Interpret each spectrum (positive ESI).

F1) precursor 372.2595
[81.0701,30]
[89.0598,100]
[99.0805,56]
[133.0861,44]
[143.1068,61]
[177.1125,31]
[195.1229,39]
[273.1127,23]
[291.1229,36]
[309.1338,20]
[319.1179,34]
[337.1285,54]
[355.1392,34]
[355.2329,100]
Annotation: C16H38NO8+; most likely C16H34O8 as [M+NH4]+. No structure assigned. Estimated probability 0.98. tR 4.5 min.
Annotated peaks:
355.2329 C16H35O8+ loss of NH3
195.1229 C8H19O5+
177.1125 C8H17O4+
143.1068 C8H15O2+
133.0861 C6H13O3+
99.0805 C6H11O+
89.0598 C4H9O2+
81.0701 C6H9+

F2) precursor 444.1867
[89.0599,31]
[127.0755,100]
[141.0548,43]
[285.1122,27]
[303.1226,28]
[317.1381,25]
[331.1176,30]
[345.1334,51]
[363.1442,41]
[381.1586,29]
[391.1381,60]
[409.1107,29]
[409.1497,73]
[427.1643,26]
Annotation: C20H30NO10+; most likely C20H26O10 as [M+NH4]+. No structure assigned. Estimated probability 0.91. tR 4.6 min.
Annotated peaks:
409.1497 C20H25O9+ loss of H2O + NH3
391.1381 C20H23O8+ loss of 2 H2O + NH3
363.1442 C19H23O7+ loss of CH7NO3
345.1334 C19H21O6+ loss of CH9NO4
331.1176 C18H19O6+
317.1381 C18H21O5+
303.1226 C17H19O5+
285.1122 C17H17O4+
141.0548 C7H9O3+
127.0755 C7H11O2+
89.0599 C4H9O2+

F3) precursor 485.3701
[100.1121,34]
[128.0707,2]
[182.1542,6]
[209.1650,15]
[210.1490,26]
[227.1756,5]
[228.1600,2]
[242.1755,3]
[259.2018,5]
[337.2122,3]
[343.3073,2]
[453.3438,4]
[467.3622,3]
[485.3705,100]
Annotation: C25H49N4O5+; most likely C25H48N4O5 as [M+H]+. No structure assigned. Estimated probability 0.99. tR 4.6 min.
Annotated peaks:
485.3705 C25H49N4O5+ (precursor)
453.3438 C24H45N4O4+ loss of CH4O
343.3073 C18H39N4O2+
259.2018 C13H27N2O3+
242.1755 C13H24NO3+
228.1600 C12H22NO3+
227.1756 C12H23N2O2+
210.1490 C12H20NO2+
209.1650 C12H21N2O+
182.1542 C11H20NO+
128.0707 C6H10NO2+
100.1121 C6H14N+

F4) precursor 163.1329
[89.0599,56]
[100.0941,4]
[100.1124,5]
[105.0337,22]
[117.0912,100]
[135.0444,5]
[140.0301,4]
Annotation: C8H19O3+; most likely C8H18O3 as [M+H]+. No structure assigned. Estimated probability 0.96. tR 4.7 min.
Chance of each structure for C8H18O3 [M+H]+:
Diethylene glycol diethyl ether, CCOCCOCCOCC, p=0.31
2,2-diethoxy-1-methoxypropane, CCOC(C)(COC)OCC, p=0.12
1,1,2-triethoxyethane, CCOCC(OCC)OCC, p=0.05
1,1-diethoxy-3-methoxypropane, CCOC(CCOC)OCC, p=0.03
1,1-diethoxy-2-methoxypropane, CCOC(OCC)C(C)OC, p=0.03
something else, p=0.46
Annotated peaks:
117.0912 C6H13O2+ loss of C2H6O
89.0599 C4H9O2+ loss of C4H10O

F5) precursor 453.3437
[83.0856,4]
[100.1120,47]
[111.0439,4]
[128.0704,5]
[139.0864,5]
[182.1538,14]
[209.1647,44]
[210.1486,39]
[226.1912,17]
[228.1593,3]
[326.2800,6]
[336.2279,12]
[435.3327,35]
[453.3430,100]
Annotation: Ion formula C24H45N4O4+; adduct and structure open. Estimated probability 1.00. tR 4.7 min.
Annotated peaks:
453.3430 C24H45N4O4+ (precursor)
435.3327 C24H43N4O3+ loss of H2O
336.2279 C18H30N3O3+
326.2800 C18H36N3O2+
228.1593 C12H22NO3+
226.1912 C12H24N3O+
210.1486 C12H20NO2+
209.1647 C12H21N2O+
182.1538 C11H20NO+
139.0864 C7H11N2O+
128.0704 C6H10NO2+
111.0439 C6H7O2+
100.1120 C6H14N+
83.0856 C6H11+

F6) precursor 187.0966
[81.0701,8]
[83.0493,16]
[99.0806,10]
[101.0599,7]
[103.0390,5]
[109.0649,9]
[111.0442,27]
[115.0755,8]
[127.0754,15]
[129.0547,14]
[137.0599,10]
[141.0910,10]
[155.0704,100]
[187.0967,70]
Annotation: Ion formula C9H15O4+; adduct and structure open. May be an in-source fragment. Estimated probability 0.99. tR 4.5 min.
Annotated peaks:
187.0967 C9H15O4+ (precursor)
155.0704 C8H11O3+ loss of CH4O
141.0910 C8H13O2+ loss of CH2O2
137.0599 C8H9O2+ loss of CH6O2
129.0547 C6H9O3+ loss of C3H6O
127.0754 C7H11O2+ loss of C2H4O2
115.0755 C6H11O2+ loss of C3H4O2
111.0442 C6H7O2+ loss of C3H8O2
109.0649 C7H9O+ loss of C2H6O3
103.0390 C4H7O3+ loss of C5H8O
101.0599 C5H9O2+ loss of C4H6O2
99.0806 C6H11O+ loss of C3H4O3
83.0493 C5H7O+
81.0701 C6H9+

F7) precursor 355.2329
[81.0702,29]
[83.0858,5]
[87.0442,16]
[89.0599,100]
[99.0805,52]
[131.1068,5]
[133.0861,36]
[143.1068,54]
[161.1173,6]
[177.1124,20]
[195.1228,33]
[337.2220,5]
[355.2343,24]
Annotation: C16H35O8+; most likely C16H34O8 as [M+H]+. No structure assigned. Estimated probability 0.96. tR 4.5 min.
Chance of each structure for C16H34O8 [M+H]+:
CCC(CO)(COCCOCCO)COCCOCCOCCO (in silico), p=0.15
something else, p=0.85
Annotated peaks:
355.2343 C16H35O8+ (precursor)
337.2220 C16H33O7+ loss of H2O
195.1228 C8H19O5+
177.1124 C8H17O4+
161.1173 C8H17O3+
143.1068 C8H15O2+
133.0861 C6H13O3+
131.1068 C7H15O2+
99.0805 C6H11O+
89.0599 C4H9O2+
87.0442 C4H7O2+
83.0858 C6H11+
81.0702 C6H9+

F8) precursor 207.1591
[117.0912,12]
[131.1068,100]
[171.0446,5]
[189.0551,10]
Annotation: C10H23O4+; most likely C10H22O4 as [M+H]+. No structure assigned. Likely class: Organooxygen compounds. Estimated probability 0.92. tR 4.7 min.
Annotated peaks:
131.1068 C7H15O2+ loss of C3H8O2
117.0912 C6H13O2+ loss of C4H10O2

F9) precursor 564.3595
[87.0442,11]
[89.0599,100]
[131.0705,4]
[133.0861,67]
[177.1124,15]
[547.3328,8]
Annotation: [M+NH4]+, C24H50O13, OCCOCCOCCOCCOCCOCCOCCOCCOCCOCCOCCOCCO, dodecaethylene glycol [level 2]. tR 4.5 min.
Annotated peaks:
547.3328 C24H51O13+ loss of NH3
177.1124 C8H17O4+
133.0861 C6H13O3+
131.0705 C6H11O3+
89.0599 C4H9O2+
87.0442 C4H7O2+

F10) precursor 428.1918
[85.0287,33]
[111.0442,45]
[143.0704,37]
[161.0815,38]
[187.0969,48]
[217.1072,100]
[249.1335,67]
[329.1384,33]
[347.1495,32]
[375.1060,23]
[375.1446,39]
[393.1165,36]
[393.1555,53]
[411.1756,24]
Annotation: C20H30NO9+; most likely C20H26O9 as [M+NH4]+. No structure assigned. Estimated probability 0.99. tR 4.6 min.
Annotated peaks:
393.1555 C20H25O8+ loss of H2O + NH3
375.1446 C20H23O7+ loss of 2 H2O + NH3
347.1495 C19H23O6+ loss of CH7NO3
329.1384 C19H21O5+ loss of CH9NO4
249.1335 C11H21O6+
217.1072 C10H17O5+
187.0969 C9H15O4+
161.0815 C7H13O4+
143.0704 C7H11O3+
111.0442 C6H7O2+
85.0287 C4H5O2+

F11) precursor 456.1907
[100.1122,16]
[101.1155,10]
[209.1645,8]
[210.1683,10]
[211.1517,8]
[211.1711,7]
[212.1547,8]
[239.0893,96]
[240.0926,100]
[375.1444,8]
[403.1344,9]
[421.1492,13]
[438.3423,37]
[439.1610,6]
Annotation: Unknown. tR 4.8 min.

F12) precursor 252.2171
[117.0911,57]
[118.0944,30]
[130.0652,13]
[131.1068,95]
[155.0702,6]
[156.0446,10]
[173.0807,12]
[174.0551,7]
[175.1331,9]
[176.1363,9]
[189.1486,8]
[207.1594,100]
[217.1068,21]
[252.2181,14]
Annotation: C12H30NO4+; most likely C12H26O4 as [M+NH4]+. No structure assigned. Likely class: Organooxygen compounds. Estimated probability 0.90. tR 4.6 min.
Annotated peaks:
252.2181 C12H30NO4+ (precursor)
207.1594 C10H23O4+ loss of C2H7N
189.1486 C10H21O3+ loss of C2H9NO
175.1331 C9H19O3+ loss of C3H11NO
131.1068 C7H15O2+
117.0911 C6H13O2+

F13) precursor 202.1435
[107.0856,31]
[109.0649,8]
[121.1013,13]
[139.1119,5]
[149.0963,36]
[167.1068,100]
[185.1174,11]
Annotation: C10H20NO3+; most likely C10H16O3 as [M+NH4]+. No structure assigned. Estimated probability 0.99. tR 4.7 min.
Chance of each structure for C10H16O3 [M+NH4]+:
CC(=O)CCCCC1CCC(=O)O1 (in silico), p=0.17
CC(=O)CCC1CC(=O)OC1(C)C, p=0.03
6,6-dimethyl-5-(2-oxopropyl)oxan-2-one, CC(=O)CC1CCC(=O)OC1(C)C, p=0.03
something else, p=0.77
Annotated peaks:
185.1174 C10H17O3+ loss of NH3
167.1068 C10H15O2+ loss of H2O + NH3
149.0963 C10H13O+ loss of 2 H2O + NH3
139.1119 C9H15O+ loss of CH5NO2
121.1013 C9H13+ loss of CH7NO3
109.0649 C7H9O+ loss of C3H11NO2
107.0856 C8H11+ loss of C2H9NO3

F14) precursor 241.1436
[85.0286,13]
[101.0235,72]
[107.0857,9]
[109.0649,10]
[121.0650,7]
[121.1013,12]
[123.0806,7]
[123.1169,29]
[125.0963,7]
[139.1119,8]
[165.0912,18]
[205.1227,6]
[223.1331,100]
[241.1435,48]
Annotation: C13H21O4+; most likely C13H20O4 as [M+H]+. No structure assigned. Estimated probability 0.95. tR 4.5 min.
Annotated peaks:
241.1435 C13H21O4+ (precursor)
223.1331 C13H19O3+ loss of H2O
205.1227 C13H17O2+ loss of 2 H2O
165.0912 C10H13O2+ loss of C3H8O2
139.1119 C9H15O+
125.0963 C8H13O+
123.1169 C9H15+
123.0806 C8H11O+
121.1013 C9H13+
121.0650 C8H9O+
109.0649 C7H9O+
107.0857 C8H11+
101.0235 C4H5O3+
85.0286 C4H5O2+

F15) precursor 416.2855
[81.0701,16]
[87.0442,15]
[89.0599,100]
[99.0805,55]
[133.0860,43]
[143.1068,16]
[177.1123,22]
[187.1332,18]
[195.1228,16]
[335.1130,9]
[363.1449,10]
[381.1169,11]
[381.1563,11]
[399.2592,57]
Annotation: C18H42NO9+; most likely C18H38O9 as [M+NH4]+. No structure assigned. Estimated probability 1.00. tR 4.8 min.
Annotated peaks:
399.2592 C18H39O9+ loss of NH3
195.1228 C8H19O5+
187.1332 C10H19O3+
177.1123 C8H17O4+
143.1068 C8H15O2+
133.0860 C6H13O3+
99.0805 C6H11O+
89.0599 C4H9O2+
87.0442 C4H7O2+
81.0701 C6H9+

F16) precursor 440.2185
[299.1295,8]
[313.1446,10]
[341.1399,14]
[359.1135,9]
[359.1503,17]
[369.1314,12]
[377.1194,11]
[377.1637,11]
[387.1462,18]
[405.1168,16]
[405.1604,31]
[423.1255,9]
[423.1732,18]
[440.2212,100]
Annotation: Unassigned. tR 4.6 min.

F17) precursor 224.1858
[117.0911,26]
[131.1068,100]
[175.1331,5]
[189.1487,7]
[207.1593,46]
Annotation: C10H26NO4+; most likely C10H22O4 as [M+NH4]+. No structure assigned. Estimated probability 0.99. tR 4.6 min.
Chance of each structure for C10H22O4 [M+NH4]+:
COCC(C)OCC(C)OCC(C)O, p=0.08
3-[3-(3-methoxypropoxy)propoxy]propan-1-ol, COCCCOCCCOCCCO, p=0.07
1-[1-(2-methoxypropoxy)propan-2-yloxy]propan-2-ol, COC(C)COCC(C)OCC(C)O, p=0.07
1-[2-(2-methoxypropoxy)propoxy]propan-2-ol, COC(C)COC(C)COCC(C)O, p=0.03
something else, p=0.75
Annotated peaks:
207.1593 C10H23O4+ loss of NH3
189.1487 C10H21O3+ loss of H2O + NH3
175.1331 C9H19O3+ loss of CH7NO
131.1068 C7H15O2+ loss of C3H11NO2
117.0911 C6H13O2+

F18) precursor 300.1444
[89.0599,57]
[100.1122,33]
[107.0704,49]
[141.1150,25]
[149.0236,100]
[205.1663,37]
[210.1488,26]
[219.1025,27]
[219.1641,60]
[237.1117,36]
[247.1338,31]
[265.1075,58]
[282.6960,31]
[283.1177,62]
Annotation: Ion formula C14H22NO6+; adduct and structure open. Estimated probability 0.97. tR 4.5 min.
Annotated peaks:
283.1177 C14H19O6+ loss of NH3
265.1075 C14H17O5+ loss of H2O + NH3
237.1117 C13H17O4+ loss of CH5NO2
219.1025 C13H15O3+ loss of CH7NO3
210.1488 C12H20NO2+ loss of C2H2O4
149.0236 C8H5O3+
107.0704 C4H11O3+
89.0599 C4H9O2+

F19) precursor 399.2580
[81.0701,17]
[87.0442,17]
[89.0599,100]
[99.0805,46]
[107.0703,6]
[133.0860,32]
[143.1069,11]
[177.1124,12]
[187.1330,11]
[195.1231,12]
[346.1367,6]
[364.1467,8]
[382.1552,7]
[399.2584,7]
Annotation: C18H39O9+; most likely C18H38O9 as [M+H]+. No structure assigned. Estimated probability 0.93. tR 4.8 min.
Annotated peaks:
399.2584 C18H39O9+ (precursor)
195.1231 C8H19O5+
187.1330 C10H19O3+
177.1124 C8H17O4+
143.1069 C8H15O2+
133.0860 C6H13O3+
107.0703 C4H11O3+
99.0805 C6H11O+
89.0599 C4H9O2+
87.0442 C4H7O2+
81.0701 C6H9+

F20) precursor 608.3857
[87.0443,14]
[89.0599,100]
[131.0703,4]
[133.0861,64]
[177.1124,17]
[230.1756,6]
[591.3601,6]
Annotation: Level 3: C26H54O14 | [M+NH4]+ | HO-PEG13-OH or isomer | C(O)COCCOCCOCCOCCOCCOCCOCCOCCOCCOCCOCCOCCO. tR 4.6 min.
Annotated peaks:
177.1124 C8H17O4+
133.0861 C6H13O3+
89.0599 C4H9O2+
87.0443 C4H7O2+

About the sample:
Source given for the study: environmental samples
Acquired on: Q Exactive
This injection: setting: coral reef; material: reef water dissolved organic matter
Project: Moorea2021 Diel PearlJam Recharge
